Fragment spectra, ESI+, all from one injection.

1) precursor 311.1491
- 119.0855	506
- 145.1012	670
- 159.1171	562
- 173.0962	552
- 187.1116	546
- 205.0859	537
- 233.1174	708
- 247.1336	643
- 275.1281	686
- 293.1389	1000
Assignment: Ion C16H23O6+, likely [M+H]+ of C16H22O6; structure open. Retention 5.1 min.
Annotated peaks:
- 119.0855 C9H11+
- 159.1171 C12H15+
- 173.0962 C12H13O+
- 187.1116 C13H15O+
- 205.0859 C12H13O3+
- 233.1174 C14H17O3+ (loss of C2H6O3)
- 247.1336 C15H19O3+ (loss of CH2O2 + H2O)
- 275.1281 C16H19O4+ (loss of 2 H2O)
- 293.1389 C16H21O5+ (loss of H2O)

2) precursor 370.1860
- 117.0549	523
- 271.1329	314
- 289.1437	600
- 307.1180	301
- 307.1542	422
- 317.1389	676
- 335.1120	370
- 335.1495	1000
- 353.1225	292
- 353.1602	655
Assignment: Ion formula C18H28NO7+; adduct and structure open. Retention 5.2 min.
Annotated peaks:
- 117.0549 C5H9O3+
- 271.1329 C17H19O3+ (loss of CH9NO4)
- 289.1437 C17H21O4+ (loss of CH7NO3)
- 307.1180 C16H19O6+ (loss of C2H9NO)
- 307.1542 C17H23O5+ (loss of CH5NO2)
- 317.1389 C18H21O5+ (loss of 2 H2O + NH3)
- 335.1495 C18H23O6+ (loss of H2O + NH3)
- 353.1602 C18H25O7+ (loss of NH3)

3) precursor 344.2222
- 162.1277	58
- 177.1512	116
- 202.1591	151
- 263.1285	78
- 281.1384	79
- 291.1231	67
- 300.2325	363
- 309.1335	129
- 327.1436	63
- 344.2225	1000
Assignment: Ion formula C21H30NO3+; adduct and structure open. Retention 5.2 min.
Annotated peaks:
- 162.1277 C11H16N+
- 177.1512 C12H19N+•
- 202.1591 C14H20N+
- 300.2325 C20H30NO+ (loss of CO2)
- 344.2225 precursor

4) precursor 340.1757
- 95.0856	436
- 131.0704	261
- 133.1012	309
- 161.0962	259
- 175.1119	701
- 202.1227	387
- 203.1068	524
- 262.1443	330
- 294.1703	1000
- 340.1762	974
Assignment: Ion formula C17H26NO6+; adduct and structure open. Retention 5.2 min.
Annotated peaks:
- 95.0856 C7H11+
- 131.0704 C6H11O3+
- 175.1119 C12H15O+
- 202.1227 C13H16NO+
- 203.1068 C13H15O2+
- 262.1443 C15H20NO3+ (loss of C2H6O3)
- 294.1703 C16H24NO4+ (loss of CH2O2)
- 340.1762 precursor

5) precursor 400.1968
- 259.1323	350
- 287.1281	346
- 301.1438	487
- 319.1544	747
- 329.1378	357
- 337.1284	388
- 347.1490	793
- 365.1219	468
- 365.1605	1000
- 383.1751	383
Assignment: Ion C19H30NO8+, likely [M+NH4]+ of C19H26O8; structure open. Retention 5.2 min.
Annotated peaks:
- 259.1323 C16H19O3+
- 287.1281 C17H19O4+
- 301.1438 C18H21O4+ (loss of CH9NO4)
- 319.1544 C18H23O5+ (loss of CH7NO3)
- 329.1378 C19H21O5+ (loss of H9NO3)
- 337.1284 C17H21O7+ (loss of C2H9NO)
- 347.1490 C19H23O6+ (loss of 2 H2O + NH3)
- 365.1605 C19H25O7+ (loss of H2O + NH3)

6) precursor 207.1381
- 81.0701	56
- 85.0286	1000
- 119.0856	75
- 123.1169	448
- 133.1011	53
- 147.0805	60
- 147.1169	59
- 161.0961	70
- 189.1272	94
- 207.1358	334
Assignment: Ion formula C13H19O2+; adduct and structure open. Retention 5.2 min.
Annotated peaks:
- 81.0701 C6H9+
- 85.0286 C4H5O2+
- 119.0856 C9H11+ (loss of C4H8O2)
- 123.1169 C9H15+ (loss of C4H4O2)
- 147.0805 C10H11O+ (loss of C3H8O)
- 147.1169 C11H15+ (loss of C2H4O2)
- 189.1272 C13H17O+ (loss of H2O)
- 207.1358 precursor

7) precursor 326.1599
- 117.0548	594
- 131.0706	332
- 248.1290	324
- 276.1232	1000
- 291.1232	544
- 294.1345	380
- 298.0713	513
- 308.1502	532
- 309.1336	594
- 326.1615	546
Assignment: Ion formula C16H24NO6+; adduct and structure open. Retention 5.1 min.
Annotated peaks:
- 117.0548 C5H9O3+
- 131.0706 C6H11O3+
- 248.1290 C14H18NO3+ (loss of C2H6O3)
- 276.1232 C15H18NO4+ (loss of CH6O2)
- 291.1232 C16H19O5+ (loss of H2O + NH3)
- 294.1345 C15H20NO5+ (loss of CH4O)
- 308.1502 C16H22NO5+ (loss of H2O)
- 309.1336 C16H21O6+ (loss of NH3)
- 326.1615 precursor

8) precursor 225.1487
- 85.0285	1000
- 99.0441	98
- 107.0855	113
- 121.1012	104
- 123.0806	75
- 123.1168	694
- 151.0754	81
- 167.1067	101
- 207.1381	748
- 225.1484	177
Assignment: Ion formula C13H21O3+; adduct and structure open. Retention 5.2 min.
Annotated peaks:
- 85.0285 C4H5O2+
- 99.0441 C5H7O2+
- 107.0855 C8H11+
- 121.1012 C9H13+
- 123.0806 C8H11O+
- 123.1168 C9H15+
- 151.0754 C9H11O2+ (loss of C4H10O)
- 167.1067 C10H15O2+ (loss of C3H6O)
- 207.1381 C13H19O2+ (loss of H2O)
- 225.1484 precursor

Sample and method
Source given for the study: environmental samples
Mass spectrometer: Q Exactive
Study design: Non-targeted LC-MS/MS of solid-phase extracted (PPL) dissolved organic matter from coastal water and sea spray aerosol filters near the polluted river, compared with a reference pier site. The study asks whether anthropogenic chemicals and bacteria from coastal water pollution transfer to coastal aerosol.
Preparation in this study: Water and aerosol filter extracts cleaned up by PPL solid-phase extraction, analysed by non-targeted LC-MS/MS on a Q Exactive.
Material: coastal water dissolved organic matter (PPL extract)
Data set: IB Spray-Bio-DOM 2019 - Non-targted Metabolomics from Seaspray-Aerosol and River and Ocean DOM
